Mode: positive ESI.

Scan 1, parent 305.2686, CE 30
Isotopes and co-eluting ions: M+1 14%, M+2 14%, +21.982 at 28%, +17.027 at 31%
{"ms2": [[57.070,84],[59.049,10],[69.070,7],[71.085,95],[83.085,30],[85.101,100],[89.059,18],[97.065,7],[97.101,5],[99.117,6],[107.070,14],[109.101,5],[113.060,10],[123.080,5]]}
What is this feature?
Likely formula C17H36O4 ([M+H]+, ion C17H37O4+). Likely class: Organooxygen compounds. Retention 2.6 min.
Fragment ions: 57.070 C4H9+ | 59.049 C3H7O+ | 69.070 C5H9+ | 71.085 C5H11+ | 83.085 C6H11+ | 85.101 C6H13+ | 97.065 C6H9O+ | 97.101 C7H13+ | 99.117 C7H15+ | 107.070 C4H11O3+ | 109.101 C8H13+ | 113.060 C6H9O2+ | 123.080 C8H11O+
Candidates for C17H36O4 [M+H]+, with the chance of each: 2-[2-(2-undecoxyethoxy)ethoxy]ethanol, CCCCCCCCCCCOCCOCCOCCO 17% | 2-[2-[2-(8-methyldecoxy)ethoxy]ethoxy]ethanol, CCC(C)CCCCCCCOCCOCCOCCO 13% | something else 70%

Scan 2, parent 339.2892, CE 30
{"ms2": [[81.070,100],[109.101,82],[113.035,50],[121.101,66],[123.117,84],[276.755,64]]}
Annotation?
Composition C21H39O3+; not identified further. Retention 2.6 min.
Fragment ions: 81.070 C6H9+ | 109.101 C8H13+ | 121.101 C9H13+ | 123.117 C9H15+

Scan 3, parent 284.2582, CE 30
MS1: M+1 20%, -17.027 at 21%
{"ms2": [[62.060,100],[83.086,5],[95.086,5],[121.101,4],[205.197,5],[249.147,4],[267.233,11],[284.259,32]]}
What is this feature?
[M+H]+ of NAE 15:1, C17H33NO2 (rule-based lipid annotation). The chain is known only by its carbons and double bonds. Retention 2.6 min.
Fragment ions: 62.060 C2H8NO+ | 83.086 C6H11+ | 95.086 C7H11+ | 121.101 C9H13+ | 284.259 C17H34NO2+ precursor

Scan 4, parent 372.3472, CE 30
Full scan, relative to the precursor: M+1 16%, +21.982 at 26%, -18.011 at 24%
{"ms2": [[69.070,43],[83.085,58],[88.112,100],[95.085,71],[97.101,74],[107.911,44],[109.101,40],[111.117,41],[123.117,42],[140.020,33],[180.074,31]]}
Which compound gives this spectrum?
Composition C22H46NO3+; not identified further. Retention 2.6 min.
Fragment ions: 69.070 C5H9+ | 83.085 C6H11+ | 88.112 C5H14N+ | 95.085 C7H11+ | 97.101 C7H13+ | 109.101 C8H13+ | 111.117 C8H15+ | 123.117 C9H15+

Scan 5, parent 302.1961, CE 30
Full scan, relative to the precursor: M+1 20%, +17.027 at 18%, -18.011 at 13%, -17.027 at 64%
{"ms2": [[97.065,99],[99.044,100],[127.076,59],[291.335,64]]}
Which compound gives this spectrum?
Composition C15H28NO5+; not identified further. Retention 2.6 min.
Fragment ions: 97.065 C6H9O+ | 99.044 C5H7O2+ | 127.076 C7H11O2+

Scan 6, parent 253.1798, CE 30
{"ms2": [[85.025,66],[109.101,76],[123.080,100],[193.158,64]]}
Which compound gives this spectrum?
Composition C15H25O3+; not identified further. Retention 2.6 min.
Fragment ions: 109.101 C8H13+ | 123.080 C8H11O+ | 193.158 C13H21O+ (C2H4O2 lost)
Candidates for C15H24O3 [M+H]+, with the chance of each: 1-(2,6,6-trimethyl-3-oxocyclohexen-1-yl)butan-2-yl acetate, CCC(CC1=C(C)C(=O)CCC1(C)C)OC(C)=O 26% | COC(=O)C1(C)CC2C(=O)C(C)C1CC2C(C)C 7% | methyl 1-[(E)-oct-1-enyl]-2-oxocyclopentane-1-carboxylate, CCCCCCC=CC1(C(=O)OC)CCCC1=O 5% | something else 62%

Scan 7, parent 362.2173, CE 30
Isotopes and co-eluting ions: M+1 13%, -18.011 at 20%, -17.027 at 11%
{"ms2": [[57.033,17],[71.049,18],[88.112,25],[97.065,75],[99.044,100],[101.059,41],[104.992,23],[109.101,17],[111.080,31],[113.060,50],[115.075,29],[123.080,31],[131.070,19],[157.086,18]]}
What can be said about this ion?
Composition C17H32NO7+; not identified further. Retention 2.6 min.
Fragment ions: 57.033 C3H5O+ | 71.049 C4H7O+ | 97.065 C6H9O+ | 99.044 C5H7O2+ | 101.059 C5H9O2+ | 109.101 C8H13+ | 111.080 C7H11O+ | 113.060 C6H9O2+ | 115.075 C6H11O2+ | 123.080 C8H11O+ | 131.070 C6H11O3+ | 157.086 C8H13O3+

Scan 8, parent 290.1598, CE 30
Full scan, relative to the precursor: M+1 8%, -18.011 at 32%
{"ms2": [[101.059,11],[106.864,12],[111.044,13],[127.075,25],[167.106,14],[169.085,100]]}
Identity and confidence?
Likely formula C13H20O6 ([M+NH4]+, ion C13H24NO6+). Retention 2.6 min.
Fragment ions: 101.059 C5H9O2+ | 111.044 C6H7O2+ | 127.075 C7H11O2+ | 167.106 C10H15O2+ | 169.085 C9H13O3+

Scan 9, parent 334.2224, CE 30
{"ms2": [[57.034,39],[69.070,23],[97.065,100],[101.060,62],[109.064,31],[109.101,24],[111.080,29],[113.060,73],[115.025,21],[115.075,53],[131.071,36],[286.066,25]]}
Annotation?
Composition C16H32NO6+; not identified further. Retention 2.6 min.
Fragment ions: 57.034 C3H5O+ | 69.070 C5H9+ | 97.065 C6H9O+ | 101.060 C5H9O2+ | 109.064 C7H9O+ | 109.101 C8H13+ | 111.080 C7H11O+ | 113.060 C6H9O2+ | 115.075 C6H11O2+ | 131.071 C6H11O3+

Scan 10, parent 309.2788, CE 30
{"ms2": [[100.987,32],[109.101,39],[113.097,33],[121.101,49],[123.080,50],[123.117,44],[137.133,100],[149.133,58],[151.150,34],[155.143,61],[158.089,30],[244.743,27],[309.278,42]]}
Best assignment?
Composition C20H37O2+; not identified further. Likely class: Prenol lipids. Retention 2.6 min.
Fragment ions: 109.101 C8H13+ | 113.097 C7H13O+ | 121.101 C9H13+ | 123.080 C8H11O+ | 123.117 C9H15+ | 137.133 C10H17+ | 149.133 C11H17+ | 155.143 C10H19O+ | 309.278 C20H37O2+ precursor

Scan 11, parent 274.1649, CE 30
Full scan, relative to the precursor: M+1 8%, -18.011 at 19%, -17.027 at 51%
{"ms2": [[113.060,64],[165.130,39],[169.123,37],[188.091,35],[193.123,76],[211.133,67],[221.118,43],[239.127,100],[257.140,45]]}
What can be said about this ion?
Composition C13H24NO5+; not identified further. Retention 2.6 min.
Fragment ions: 113.060 C6H9O2+ | 169.123 C10H17O2+ | 188.091 C8H14NO4+ (C5H10O lost) | 193.123 C12H17O2+ (CH7NO3 lost) | 211.133 C12H19O3+ (CH5NO2 lost) | 239.127 C13H19O4+ (H2O + NH3 lost)

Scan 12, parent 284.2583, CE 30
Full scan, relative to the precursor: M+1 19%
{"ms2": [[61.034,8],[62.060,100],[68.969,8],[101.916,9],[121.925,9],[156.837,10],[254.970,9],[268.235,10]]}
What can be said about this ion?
Level 3: NAE 15:1 | C17H33NO2 | [M+H]+. Retention 2.6 min.
Fragment ions: 62.060 C2H8NO+

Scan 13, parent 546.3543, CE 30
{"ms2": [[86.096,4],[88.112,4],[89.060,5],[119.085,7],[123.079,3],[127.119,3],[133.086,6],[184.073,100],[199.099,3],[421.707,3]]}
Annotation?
Composition C28H53NO7P+; not identified further. Likely class: Glycerophospholipids. Retention 2.6 min.
Fragment ions: 86.096 C5H12N+ | 119.085 C9H11+ | 184.073 C5H15NO4P+

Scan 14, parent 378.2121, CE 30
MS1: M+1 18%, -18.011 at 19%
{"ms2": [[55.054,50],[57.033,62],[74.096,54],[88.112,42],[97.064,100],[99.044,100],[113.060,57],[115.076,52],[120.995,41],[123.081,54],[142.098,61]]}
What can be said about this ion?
Composition C17H32NO8+; not identified further. Retention 2.7 min.
Fragment ions: 55.054 C4H7+ | 57.033 C3H5O+ | 97.064 C6H9O+ | 99.044 C5H7O2+ | 113.060 C6H9O2+ | 115.076 C6H11O2+ | 123.081 C8H11O+

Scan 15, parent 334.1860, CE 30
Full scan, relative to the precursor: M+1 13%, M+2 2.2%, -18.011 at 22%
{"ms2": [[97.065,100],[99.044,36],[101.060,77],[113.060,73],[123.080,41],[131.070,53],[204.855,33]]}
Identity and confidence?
Composition C15H28NO7+; not identified further. Retention 2.7 min.
Fragment ions: 97.065 C6H9O+ | 99.044 C5H7O2+ | 101.060 C5H9O2+ | 113.060 C6H9O2+ | 123.080 C8H11O+ | 131.070 C6H11O3+

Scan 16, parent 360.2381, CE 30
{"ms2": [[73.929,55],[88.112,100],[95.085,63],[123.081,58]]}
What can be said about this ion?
Composition C18H34NO6+; not identified further. Retention 2.7 min.
Fragment ions: 88.112 C5H14N+ | 95.085 C7H11+ | 123.081 C8H11O+

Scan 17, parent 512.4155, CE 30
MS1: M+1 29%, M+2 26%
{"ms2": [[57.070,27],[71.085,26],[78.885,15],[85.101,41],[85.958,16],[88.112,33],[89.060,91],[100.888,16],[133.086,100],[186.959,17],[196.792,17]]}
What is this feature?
Composition C26H58NO8+; not identified further. Likely class: Organooxygen compounds. Retention 2.7 min.
Fragment ions: 57.070 C4H9+ | 71.085 C5H11+ | 85.101 C6H13+ | 89.060 C4H9O2+ | 133.086 C6H13O3+

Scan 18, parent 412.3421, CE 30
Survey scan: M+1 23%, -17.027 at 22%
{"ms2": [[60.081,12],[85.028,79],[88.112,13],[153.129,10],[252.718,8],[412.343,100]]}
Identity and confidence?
Composition C24H46NO4+; not identified further. Retention 2.7 min.
Fragment ions: 60.081 C3H10N+ | 85.028 C4H5O2+ | 88.112 C5H14N+ | 412.343 C24H46NO4+ precursor

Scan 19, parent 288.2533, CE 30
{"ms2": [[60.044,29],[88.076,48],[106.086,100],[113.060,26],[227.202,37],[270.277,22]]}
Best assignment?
Lauryl diethanolamide, CCCCCCCCCCCC(=O)N(CCO)CCO or a close isomer (C16H33NO3, [M+H]+). Likely class: Fatty Acyls. Retention 2.7 min.
Fragment ions: 60.044 C2H6NO+ | 88.076 C4H10NO+ | 106.086 C4H12NO2+ | 113.060 C6H9O2+
Candidates for C16H33NO3 [M+H]+, with the chance of each: Lauryl diethanolamide, CCCCCCCCCCCC(=O)N(CCO)CCO 15% | something else 85%

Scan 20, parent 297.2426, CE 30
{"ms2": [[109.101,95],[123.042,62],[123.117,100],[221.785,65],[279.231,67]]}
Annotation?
Composition C18H33O3+; not identified further. Retention 2.7 min.
Fragment ions: 109.101 C8H13+ | 123.117 C9H15+ | 279.231 C18H31O2+ (H2O lost)

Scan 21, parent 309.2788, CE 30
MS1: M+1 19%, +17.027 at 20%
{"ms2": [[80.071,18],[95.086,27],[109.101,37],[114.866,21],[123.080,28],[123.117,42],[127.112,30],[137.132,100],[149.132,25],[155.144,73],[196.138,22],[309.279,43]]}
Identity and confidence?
Composition C20H37O2+; not identified further. Retention 2.7 min.
Fragment ions: 95.086 C7H11+ | 109.101 C8H13+ | 123.080 C8H11O+ | 123.117 C9H15+ | 127.112 C8H15O+ | 137.132 C10H17+ | 149.132 C11H17+ | 155.144 C10H19O+ | 309.279 C20H37O2+ precursor

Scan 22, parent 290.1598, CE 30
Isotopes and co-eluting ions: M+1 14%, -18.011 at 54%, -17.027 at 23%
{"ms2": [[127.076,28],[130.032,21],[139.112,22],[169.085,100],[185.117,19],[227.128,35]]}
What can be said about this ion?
Likely formula C13H20O6 ([M+NH4]+, ion C13H24NO6+). Retention 2.7 min.
Fragment ions: 127.076 C7H11O2+ | 139.112 C9H15O+ | 169.085 C9H13O3+ | 185.117 C10H17O3+ | 227.128 C12H19O4+ (CH5NO2 lost)

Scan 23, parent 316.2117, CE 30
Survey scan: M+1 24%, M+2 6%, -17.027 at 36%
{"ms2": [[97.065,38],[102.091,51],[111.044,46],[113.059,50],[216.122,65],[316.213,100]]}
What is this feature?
Composition C16H30NO5+; not identified further. Retention 2.7 min.
Fragment ions: 97.065 C6H9O+ | 102.091 C5H12NO+ | 111.044 C6H7O2+ | 113.059 C6H9O2+ | 216.122 C10H18NO4+ | 316.213 C16H30NO5+ precursor
Candidates for C16H29NO5 [M+H]+, with the chance of each: COC(=O)CCC(=O)OCCN1C(C)(C)CC(O)CC1(C)C 18% | something else 82%

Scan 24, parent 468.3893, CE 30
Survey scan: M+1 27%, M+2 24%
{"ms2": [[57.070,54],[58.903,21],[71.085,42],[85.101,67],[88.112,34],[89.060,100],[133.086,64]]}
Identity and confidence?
Composition C24H54NO7+; not identified further. Likely class: Organooxygen compounds. Retention 2.7 min.
Fragment ions: 57.070 C4H9+ | 71.085 C5H11+ | 85.101 C6H13+

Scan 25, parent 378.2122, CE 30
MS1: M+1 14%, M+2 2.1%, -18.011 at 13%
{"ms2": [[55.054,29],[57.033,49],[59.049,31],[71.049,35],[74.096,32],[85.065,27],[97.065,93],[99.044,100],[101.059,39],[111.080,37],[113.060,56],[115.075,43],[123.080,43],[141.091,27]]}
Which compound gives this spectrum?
Composition C17H32NO8+; not identified further. Retention 2.8 min.
Fragment ions: 55.054 C4H7+ | 57.033 C3H5O+ | 59.049 C3H7O+ | 71.049 C4H7O+ | 85.065 C5H9O+ | 97.065 C6H9O+ | 99.044 C5H7O2+ | 101.059 C5H9O2+ | 111.080 C7H11O+ | 113.060 C6H9O2+ | 115.075 C6H11O2+ | 123.080 C8H11O+ | 141.091 C8H13O2+

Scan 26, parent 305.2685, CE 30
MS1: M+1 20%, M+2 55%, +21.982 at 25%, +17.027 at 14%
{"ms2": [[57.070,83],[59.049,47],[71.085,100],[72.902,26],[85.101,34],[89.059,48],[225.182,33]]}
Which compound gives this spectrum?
Likely formula C17H36O4 ([M+H]+, ion C17H37O4+). Retention 2.8 min.
Fragment ions: 57.070 C4H9+ | 59.049 C3H7O+ | 71.085 C5H11+ | 85.101 C6H13+
Candidates for C17H36O4 [M+H]+, with the chance of each: 2-[2-(2-undecoxyethoxy)ethoxy]ethanol, CCCCCCCCCCCOCCOCCOCCO 17% | 2-[2-[2-(8-methyldecoxy)ethoxy]ethoxy]ethanol, CCC(C)CCCCCCCOCCOCCOCCO 13% | something else 70%

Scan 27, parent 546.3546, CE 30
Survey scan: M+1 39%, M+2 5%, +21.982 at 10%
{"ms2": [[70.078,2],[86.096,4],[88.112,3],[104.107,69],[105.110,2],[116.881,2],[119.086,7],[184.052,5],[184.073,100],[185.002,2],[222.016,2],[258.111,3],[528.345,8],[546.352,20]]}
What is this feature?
Fragments are those of a lysophosphatidylcholine. Mass fits LPC 20:3, C28H52NO7P, as [M+H]+. The chain is known only by its carbons and double bonds. Retention 2.8 min.
Fragment ions: 86.096 C5H12N+ | 104.107 C5H14NO+ | 119.086 C9H11+ | 184.073 C5H15NO4P+ | 528.345 C28H51NO6P+ (H2O lost) | 546.352 C28H53NO7P+ precursor

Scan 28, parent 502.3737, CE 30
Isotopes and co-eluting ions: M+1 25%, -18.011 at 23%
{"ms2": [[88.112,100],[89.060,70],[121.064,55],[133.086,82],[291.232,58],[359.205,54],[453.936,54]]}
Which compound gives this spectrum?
Composition C27H52NO7+; not identified further. Retention 2.8 min.
Fragment ions: 121.064 C8H9O+ | 359.205 C18H31O7+

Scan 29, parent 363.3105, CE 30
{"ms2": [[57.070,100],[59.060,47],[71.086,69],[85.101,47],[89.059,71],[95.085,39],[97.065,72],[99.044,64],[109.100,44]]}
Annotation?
Composition C20H43O5+; not identified further. Retention 2.8 min.
Fragment ions: 57.070 C4H9+ | 71.086 C5H11+ | 85.101 C6H13+ | 95.085 C7H11+ | 97.065 C6H9O+ | 99.044 C5H7O2+ | 109.100 C8H13+

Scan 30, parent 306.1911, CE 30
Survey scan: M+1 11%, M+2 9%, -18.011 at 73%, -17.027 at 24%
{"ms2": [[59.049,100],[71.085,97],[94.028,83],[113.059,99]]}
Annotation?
Composition C14H28NO6+; not identified further. Retention 2.8 min.
Fragment ions: 59.049 C3H7O+ | 71.085 C5H11+ | 94.028 C5H4NO+ | 113.059 C6H9O2+

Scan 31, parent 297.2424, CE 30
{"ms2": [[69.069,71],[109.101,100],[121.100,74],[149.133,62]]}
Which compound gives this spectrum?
Composition C18H33O3+; not identified further. Retention 2.8 min.
Fragment ions: 69.069 C5H9+ | 109.101 C8H13+ | 121.100 C9H13+ | 149.133 C11H17+

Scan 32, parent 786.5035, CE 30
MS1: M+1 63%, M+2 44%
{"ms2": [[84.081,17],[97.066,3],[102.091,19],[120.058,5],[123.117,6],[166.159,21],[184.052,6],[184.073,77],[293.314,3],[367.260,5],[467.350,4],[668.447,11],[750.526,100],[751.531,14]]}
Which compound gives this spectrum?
Level 4: C45H73NO8P+. Retention 2.8 min.
Fragment ions: 84.081 C5H10N+ | 102.091 C5H12NO+ | 123.117 C9H15+ | 166.159 C11H20N+ | 184.073 C5H15NO4P+ | 367.260 C18H40O5P+ | 467.350 C24H52O6P+

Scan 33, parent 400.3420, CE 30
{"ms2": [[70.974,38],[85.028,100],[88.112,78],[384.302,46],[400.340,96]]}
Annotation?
Composition C23H46NO4+; not identified further. Likely class: Fatty Acyls. Retention 2.8 min.
Fragment ions: 85.028 C4H5O2+ | 88.112 C5H14N+ | 400.340 C23H46NO4+ precursor

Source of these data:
Source: Caenorhabditis elegans
MS platform: Thermo Orbitrap ID-X Tribrid
Time: day 1 adult
Medium: NGM plates with OP50, 51 mM NaCl
Material: whole worms (day 1 adults)
Genotype: osm-8(dr170) mutant
Method: positive mode lipidomics, C18
Run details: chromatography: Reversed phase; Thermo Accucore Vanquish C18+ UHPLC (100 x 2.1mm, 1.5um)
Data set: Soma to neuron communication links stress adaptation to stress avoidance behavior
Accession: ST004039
